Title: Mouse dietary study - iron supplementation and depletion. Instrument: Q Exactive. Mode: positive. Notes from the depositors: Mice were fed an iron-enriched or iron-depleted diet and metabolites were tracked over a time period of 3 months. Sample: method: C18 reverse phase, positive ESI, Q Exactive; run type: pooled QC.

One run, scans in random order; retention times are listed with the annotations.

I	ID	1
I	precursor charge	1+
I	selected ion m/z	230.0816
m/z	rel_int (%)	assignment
186.0553	11	C11H8NO2+ (C2H4O lost)
212.0708	100	C13H10NO2+ (H2O lost)
230.0814	58	precursor
Annotation: Likely formula C13H11NO3 ([M+H]+, ion C13H12NO3+). Estimated probability 0.90. Eluted at 2.8 min.

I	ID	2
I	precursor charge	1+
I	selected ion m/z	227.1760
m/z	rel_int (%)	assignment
83.0862	4	C6H11+ (C6H12N2O2 lost)
90.9773	26
100.1127	100	C6H14N+ (C6H9NO2 lost)
209.1651	31	C12H21N2O+ (H2O lost)
227.1757	43	precursor
Annotation: The ion is C12H23N2O2+. Estimated probability 1.00. Eluted at 0.5 min.

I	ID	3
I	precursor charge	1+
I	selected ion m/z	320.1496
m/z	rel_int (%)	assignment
98.0606	4	C5H8NO+
112.0762	11	C6H10NO+
136.1125	5	C9H14N+ (C8H8O5 lost)
150.0915	2	C9H12NO+ (C8H10O4 lost)
151.0995	1
152.1074	2	C9H14NO+ (C8H8O4 lost)
189.0552	2	C11H9O3+ (C6H13NO2 lost)
228.0665	1
228.1028	2	C14H14NO2+ (C3H8O3 lost)
256.0969	1	C15H14NO3+ (C2H8O2 lost)
274.1078	22	C15H16NO4+ (C2H6O lost)
292.1182	8	C15H18NO5+ (C2H4 lost)
302.1388	2	C17H20NO4+ (H2O lost)
320.1497	100	precursor
Annotation: Likely formula C17H21NO5 ([M+H]+, ion C17H22NO5+). Estimated probability 0.90. Eluted at 3.8 min.

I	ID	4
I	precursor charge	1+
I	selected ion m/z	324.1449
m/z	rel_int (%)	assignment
164.1073	44	C10H14NO+ (C6H8O5 lost)
188.1073	5	C12H14NO+ (C4H8O5 lost)
190.1231	4	C12H16NO+ (C4H6O5 lost)
216.1021	18	C13H14NO2+ (C3H8O4 lost)
234.1127	100	C13H16NO3+ (C3H6O3 lost)
262.1440	54	C15H20NO3+ (CH2O3 lost)
280.1545	32	C15H22NO4+ (CO2 lost)
324.1445	28	precursor
Annotation: Tentative composition C16H22NO6+. Estimated probability 0.63. Eluted at 2.4 min.

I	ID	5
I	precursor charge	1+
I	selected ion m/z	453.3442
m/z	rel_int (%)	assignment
91.9207	2
100.1127	23	C6H14N+
127.0874	2	C6H11N2O+
139.0871	4	C7H11N2O+
182.1548	5	C11H20NO+
209.1653	30	C12H21N2O+
210.1491	24	C12H20NO2+
214.7572	2
226.1919	12	C12H24N3O+
228.1596	2	C12H22NO3+
326.2807	4	C18H36N3O2+ (C6H9NO2 lost)
336.2280	9
435.3339	34	C24H43N4O3+ (H2O lost)
453.3442	100	precursor
Annotation: The ion is C24H45N4O4+. Class: Lactams. Estimated probability 1.00. Eluted at 4.4 min.

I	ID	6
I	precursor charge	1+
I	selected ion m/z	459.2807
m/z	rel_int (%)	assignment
87.0448	9	C4H7O2+
89.0604	100	C4H9O2+
133.0863	58	C6H13O3+
177.1126	12	C8H17O4+
Annotation: The ion is C20H43O11+. Class: Organooxygen compounds. Estimated probability 0.99. Eluted at 3.9 min.

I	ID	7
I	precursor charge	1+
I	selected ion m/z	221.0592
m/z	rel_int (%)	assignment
90.9772	6
108.0686	4	C6H8N2+•
185.0824	16	C10H9N4+ (HCl lost)
186.0902	42	C10H10N4+•
221.0590	100	precursor
Annotation: Likely formula C10H9ClN4 ([M+H]+, ion C10H10ClN4+). Estimated probability 0.98. Eluted at 2.4 min.
Structure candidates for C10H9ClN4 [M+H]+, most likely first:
  4-N-(6-chloropyridazin-3-yl)benzene-1,4-diamine, Nc1ccc(Nc2ccc(Cl)nn2)cc1 15%
  4-N-(5-chloropyrimidin-2-yl)benzene-1,4-diamine, Nc1ccc(Nc2ncc(Cl)cn2)cc1 4%
  Nc1ccc(Nc2nccc(Cl)n2)cc1 (in silico) 3%
  other 78%

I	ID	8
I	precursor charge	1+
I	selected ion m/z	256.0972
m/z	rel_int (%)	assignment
212.1073	100	C14H14NO+ (CO2 lost)
232.9286	10
238.0865	45	C15H12NO2+ (H2O lost)
250.9384	4
256.0969	22	precursor
Annotation: Likely formula C15H13NO3 ([M+H]+, ion C15H14NO3+). Estimated probability 0.95. Eluted at 3.3 min.

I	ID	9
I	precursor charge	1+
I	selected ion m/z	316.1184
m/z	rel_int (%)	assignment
198.0916	51	C13H12NO+ (C4H6O4 lost)
240.1021	96	C15H14NO2+ (C2H4O3 lost)
272.1283	100	C16H18NO3+ (CO2 lost)
298.1073	4
316.1178	21	precursor
Annotation: Tentative composition C17H18NO5+. Estimated probability 0.52. Eluted at 3.5 min.

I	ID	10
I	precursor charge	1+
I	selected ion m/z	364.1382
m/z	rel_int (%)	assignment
178.0864	15	C10H12NO2+ (C8H10O5 lost)
188.1073	22	C12H14NO+ (C6H8O6 lost)
206.1177	9	C12H16NO2+ (C6H6O5 lost)
228.0659	38	C13H10NO3+ (C5H12O4 lost)
228.1007	11	C11H16O5+•
246.0763	17	C13H12NO4+ (C5H10O3 lost)
256.0970	39	C15H14NO3+ (C3H8O4 lost)
274.1075	44	C15H16NO4+ (C3H6O3 lost)
318.0976	100	C16H16NO6+ (C2H6O lost)
323.0552	64
336.1081	63	C16H18NO7+ (C2H4 lost)
346.1291	7	C18H20NO6+ (H2O lost)
354.0626	7
364.1407	10	precursor
Annotation: Likely formula C18H21NO7 ([M+H]+, ion C18H22NO7+). Estimated probability 0.92. Eluted at 3.7 min.

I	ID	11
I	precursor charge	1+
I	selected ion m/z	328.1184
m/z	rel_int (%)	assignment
210.0552	6	C13H8NO2+ (C5H10O3 lost)
210.0914	5	C14H12NO+ (C4H6O4 lost)
238.0865	70	C15H12NO2+ (C3H6O3 lost)
282.0764	59	C16H12NO4+ (C2H6O lost)
284.1283	17	C17H18NO3+ (CO2 lost)
310.1076	100	C18H16NO4+ (H2O lost)
328.1181	45	precursor
Annotation: Likely formula C18H17NO5 ([M+H]+, ion C18H18NO5+). Estimated probability 0.98. Eluted at 3.5 min.

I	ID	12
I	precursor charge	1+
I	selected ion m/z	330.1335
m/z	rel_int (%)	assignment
212.1077	6	C14H14NO+ (C4H6O4 lost)
240.1022	100	C15H14NO2+ (C3H6O3 lost)
286.1442	56	C17H20NO3+ (CO2 lost)
330.1339	12	precursor
Annotation: Likely formula C18H19NO5 ([M+H]+, ion C18H20NO5+). Estimated probability 0.73. Eluted at 3.8 min.

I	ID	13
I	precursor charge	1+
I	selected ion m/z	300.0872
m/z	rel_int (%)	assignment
89.0604	16
133.0862	10
210.0556	14	C13H8NO2+ (C3H6O3 lost)
210.0918	7	C14H12NO+ (C2H2O4 lost)
212.1074	30	C14H14NO+ (C2O4 lost)
238.0866	80	C15H12NO2+ (CH2O3 lost)
256.0966	20
282.0764	100	C16H12NO4+ (H2O lost)
283.1761	10
300.0869	58	precursor
Annotation: Likely formula C16H13NO5 ([M+H]+, ion C16H14NO5+). Estimated probability 0.89. Eluted at 2.7 min.

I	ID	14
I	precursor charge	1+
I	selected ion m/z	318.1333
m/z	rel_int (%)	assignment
200.1069	7	C13H14NO+ (C4H6O4 lost)
228.1024	9	C14H14NO2+ (C3H6O3 lost)
272.0919	54	C15H14NO4+ (C2H6O lost)
290.1025	100	C15H16NO5+ (C2H4 lost)
318.1333	14	precursor
Annotation: Likely formula C17H19NO5 ([M+H]+, ion C17H20NO5+). Estimated probability 0.86. Eluted at 3.7 min.

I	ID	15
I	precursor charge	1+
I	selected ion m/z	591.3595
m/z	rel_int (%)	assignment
87.0448	14	C4H7O2+
89.0604	100	C4H9O2+
131.0710	5	C6H11O3+
133.0862	55	C6H13O3+
177.1124	13	C8H17O4+
Annotation: Level 2: HO-PEG13-OH | C26H54O14 | [M+H]+ | OCCOCCOCCOCCOCCOCCOCCOCCOCCOCCOCCOCCOCCO Regioisomers cannot be ruled out by MS2. Eluted at 4.4 min.
